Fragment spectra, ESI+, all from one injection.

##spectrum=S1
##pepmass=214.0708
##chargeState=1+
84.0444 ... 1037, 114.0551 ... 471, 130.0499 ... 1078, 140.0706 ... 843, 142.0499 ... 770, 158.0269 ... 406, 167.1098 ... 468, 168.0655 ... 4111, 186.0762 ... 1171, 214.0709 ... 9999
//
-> Ion formula C9H12NO5+; adduct and structure open. Estimated probability 0.99. Eluted at 399 s.
Peak assignments: 214.0709: precursor; 186.0762: C8H12NO4+ loss of CO; 168.0655: C8H10NO3+ loss of CH2O2; 142.0499: C6H8NO3+ loss of C3H4O2; 140.0706: C7H10NO2+ loss of C2H2O3; 130.0499: C5H8NO3+ loss of C4H4O2; 114.0551: C5H8NO2+; 84.0444: C4H6NO+

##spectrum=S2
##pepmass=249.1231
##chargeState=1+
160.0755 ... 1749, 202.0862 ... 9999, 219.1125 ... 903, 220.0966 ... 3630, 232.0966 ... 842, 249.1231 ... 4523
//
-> Likely formula C13H16N2O3 ([M+H]+, ion C13H17N2O3+). Estimated probability 0.72. Eluted at 399 s.
Peak assignments: 249.1231: precursor; 232.0966: C13H14NO3+ loss of NH3; 220.0966: C12H14NO3+ loss of CH3N; 219.1125: C12H15N2O2+ loss of CH2O; 202.0862: C12H12NO2+ loss of CH5NO; 160.0755: C10H10NO+ loss of C3H7NO2

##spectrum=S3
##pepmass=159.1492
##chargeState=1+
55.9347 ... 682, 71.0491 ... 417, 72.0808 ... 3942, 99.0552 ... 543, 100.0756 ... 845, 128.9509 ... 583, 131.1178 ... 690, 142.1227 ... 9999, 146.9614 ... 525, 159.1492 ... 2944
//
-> Likely formula C8H18N2O ([M+H]+, ion C8H19N2O+). Estimated probability 0.97. Eluted at 395 s.
Peak assignments: 159.1492: precursor; 142.1227: C8H16NO+ loss of NH3; 131.1178: C6H15N2O+ loss of C2H4; 100.0756: C5H10NO+ loss of C3H9N; 72.0808: C4H10N+ loss of C4H9NO; 71.0491: C4H7O+ loss of C4H12N2
Candidates for C8H18N2O [M+H]+, with the chance of each: putrescine-C4:0, CCCC(=O)NCCCCN (0.30); not listed (0.70)

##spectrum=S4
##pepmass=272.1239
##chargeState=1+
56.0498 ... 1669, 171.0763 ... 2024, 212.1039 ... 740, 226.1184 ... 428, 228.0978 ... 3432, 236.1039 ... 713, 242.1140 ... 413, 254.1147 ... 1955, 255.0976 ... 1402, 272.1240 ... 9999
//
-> Ion formula C11H18N3O5+; adduct and structure open. Class: Carboxylic acids and derivatives. Estimated probability 0.99. Eluted at 398 s.
Peak assignments: 272.1240: precursor; 255.0976: C11H15N2O5+ loss of NH3; 242.1140: C10H16N3O4+ loss of CH2O; 228.0978: C9H14N3O4+ loss of C2H4O; 226.1184: C10H16N3O3+ loss of CH2O2; 171.0763: C7H11N2O3+; 56.0498: C3H6N+

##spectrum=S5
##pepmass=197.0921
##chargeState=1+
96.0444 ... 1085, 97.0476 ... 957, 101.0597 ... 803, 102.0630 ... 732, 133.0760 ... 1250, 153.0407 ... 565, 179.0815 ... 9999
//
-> Ion formula C9H13N2O3+; adduct and structure open. Estimated probability 0.99. Eluted at 397 s.
Peak assignments: 179.0815: C9H11N2O2+ loss of H2O; 133.0760: C8H9N2+ loss of CH2O2 + H2O; 101.0597: C5H9O2+ loss of C4H4N2O; 96.0444: C5H6NO+

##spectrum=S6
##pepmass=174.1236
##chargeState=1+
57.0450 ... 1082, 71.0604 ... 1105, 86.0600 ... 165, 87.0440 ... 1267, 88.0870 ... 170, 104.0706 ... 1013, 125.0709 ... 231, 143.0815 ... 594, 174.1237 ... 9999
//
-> Likely formula C7H15N3O2 ([M+H]+, ion C7H16N3O2+). Estimated probability 0.99. Eluted at 400 s.
Peak assignments: 174.1237: precursor; 143.0815: C6H11N2O2+ loss of CH5N; 125.0709: C6H9N2O+ loss of CH7NO; 104.0706: C4H10NO2+ loss of C3H6N2; 88.0870: C3H10N3+ loss of C4H6O2; 87.0440: C4H7O2+ loss of C3H9N3; 86.0600: C4H8NO+ loss of C3H8N2O; 71.0604: C3H7N2+; 57.0450: C2H5N2+
Candidates for C7H15N3O2 [M+H]+, with the chance of each: CN=C(NC)NCCCC(=O)O (in silico) (0.21); not listed (0.79)

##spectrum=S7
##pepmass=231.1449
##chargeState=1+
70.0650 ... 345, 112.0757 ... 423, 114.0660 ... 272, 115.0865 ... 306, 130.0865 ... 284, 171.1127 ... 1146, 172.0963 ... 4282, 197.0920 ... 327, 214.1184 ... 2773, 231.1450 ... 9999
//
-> Likely formula C9H18N4O3 ([M+H]+, ion C9H19N4O3+). Estimated probability 0.99. Eluted at 398 s.
Peak assignments: 231.1450: precursor; 214.1184: C9H16N3O3+ loss of NH3; 172.0963: C8H14NO3+ loss of CH5N3; 171.1127: C8H15N2O2+ loss of CH4N2O; 130.0865: C6H12NO2+; 115.0865: C5H11N2O+; 114.0660: C4H8N3O+; 112.0757: C6H10NO+; 70.0650: C4H8N+
Candidates for C9H18N4O3 [M+H]+, with the chance of each: COC(=O)C(CCCN=C(N)N)NC(C)=O (0.15); not listed (0.85)

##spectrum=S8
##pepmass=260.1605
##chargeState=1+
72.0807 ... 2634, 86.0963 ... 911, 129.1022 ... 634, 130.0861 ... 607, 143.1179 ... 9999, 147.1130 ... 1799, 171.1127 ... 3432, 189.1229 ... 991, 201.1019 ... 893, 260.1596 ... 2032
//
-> Likely formula C11H21N3O4 ([M+H]+, ion C11H22N3O4+). Estimated probability 0.99. Eluted at 396 s.
Peak assignments: 260.1596: precursor; 189.1229: C8H17N2O3+ loss of C3H5NO; 171.1127: C8H15N2O2+ loss of C3H7NO2; 147.1130: C6H15N2O2+; 143.1179: C7H15N2O+; 130.0861: C6H12NO2+; 129.1022: C6H13N2O+; 86.0963: C5H12N+; 72.0807: C4H10N+
Candidates for C11H21N3O4 [M+H]+, with the chance of each: Val-Ala-Ala, CC(NC(=O)C(C)NC(=O)C(N)C(C)C)C(=O)O (0.07); Gly-Ile-Ala, CCC(C)C(NC(=O)CN)C(=O)NC(C)C(=O)O (0.06); not listed (0.87)

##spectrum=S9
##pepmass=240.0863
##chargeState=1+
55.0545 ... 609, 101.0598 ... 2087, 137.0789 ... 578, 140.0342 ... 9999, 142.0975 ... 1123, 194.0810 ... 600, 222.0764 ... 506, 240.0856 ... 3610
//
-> Likely formula C11H13NO5 ([M+H]+, ion C11H14NO5+). Estimated probability 0.92. Eluted at 400 s.
Peak assignments: 240.0856: precursor; 222.0764: C11H12NO4+ loss of H2O; 194.0810: C10H12NO3+ loss of CH2O2; 140.0342: C6H6NO3+; 101.0598: C5H9O2+; 55.0545: C4H7+

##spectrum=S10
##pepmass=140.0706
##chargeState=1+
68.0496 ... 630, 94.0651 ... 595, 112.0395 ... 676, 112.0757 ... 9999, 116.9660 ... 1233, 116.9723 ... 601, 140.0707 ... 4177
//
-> Ion formula C7H10NO2+; adduct and structure open. Estimated probability 1.00. Eluted at 395 s.
Peak assignments: 140.0707: precursor; 112.0757: C6H10NO+ loss of CO; 112.0395: C5H6NO2+ loss of C2H4; 94.0651: C6H8N+ loss of CH2O2; 68.0496: C4H6N+ loss of C3H4O2

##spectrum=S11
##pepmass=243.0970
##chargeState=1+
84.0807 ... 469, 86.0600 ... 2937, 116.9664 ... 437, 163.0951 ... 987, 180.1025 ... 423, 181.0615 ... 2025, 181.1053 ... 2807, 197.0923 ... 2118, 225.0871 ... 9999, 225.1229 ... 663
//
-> Likely formula C10H14N2O5 ([M+H]+, ion C10H15N2O5+). Estimated probability 0.93. Eluted at 397 s.
Peak assignments: 225.0871: C10H13N2O4+ loss of H2O; 197.0923: C9H13N2O3+ loss of CH2O2; 181.0615: C8H9N2O3+ loss of C2H6O2; 86.0600: C4H8NO+; 84.0807: C5H10N+
Candidates for C10H14N2O5 [M+H]+, with the chance of each: O=C(O)CCC1NC(=O)C2CC(O)CN2C1=O (in silico) (0.20); not listed (0.80)

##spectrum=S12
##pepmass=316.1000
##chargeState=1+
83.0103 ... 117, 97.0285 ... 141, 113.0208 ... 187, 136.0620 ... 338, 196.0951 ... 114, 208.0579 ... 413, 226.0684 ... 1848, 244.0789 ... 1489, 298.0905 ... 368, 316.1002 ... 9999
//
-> Neutral formula C11H19NO8 ([M+Na]+); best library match N-Acetylmuramic Acid, SMILES CC(=O)NC1C(O)OC(CO)C(O)C1OC(C)C(=O)O. Eluted at 395 s.
Peak assignments: 316.1002: precursor; 298.0905: C11H17NNaO7+ loss of H2O; 244.0789: C8H15NNaO6+ loss of C3H4O2; 226.0684: C8H13NNaO5+ loss of C3H6O3; 208.0579: C8H11NNaO4+; 113.0208: C3H6NaO3+; 83.0103: C2H4NaO2+

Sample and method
Source: Homo sapiens
Preparation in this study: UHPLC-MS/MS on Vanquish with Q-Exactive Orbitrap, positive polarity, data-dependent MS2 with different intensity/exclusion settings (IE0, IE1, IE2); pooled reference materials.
Extract: lyophilized
Method: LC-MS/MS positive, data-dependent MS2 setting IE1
Material: stool
Treatment: omnivore diet
Data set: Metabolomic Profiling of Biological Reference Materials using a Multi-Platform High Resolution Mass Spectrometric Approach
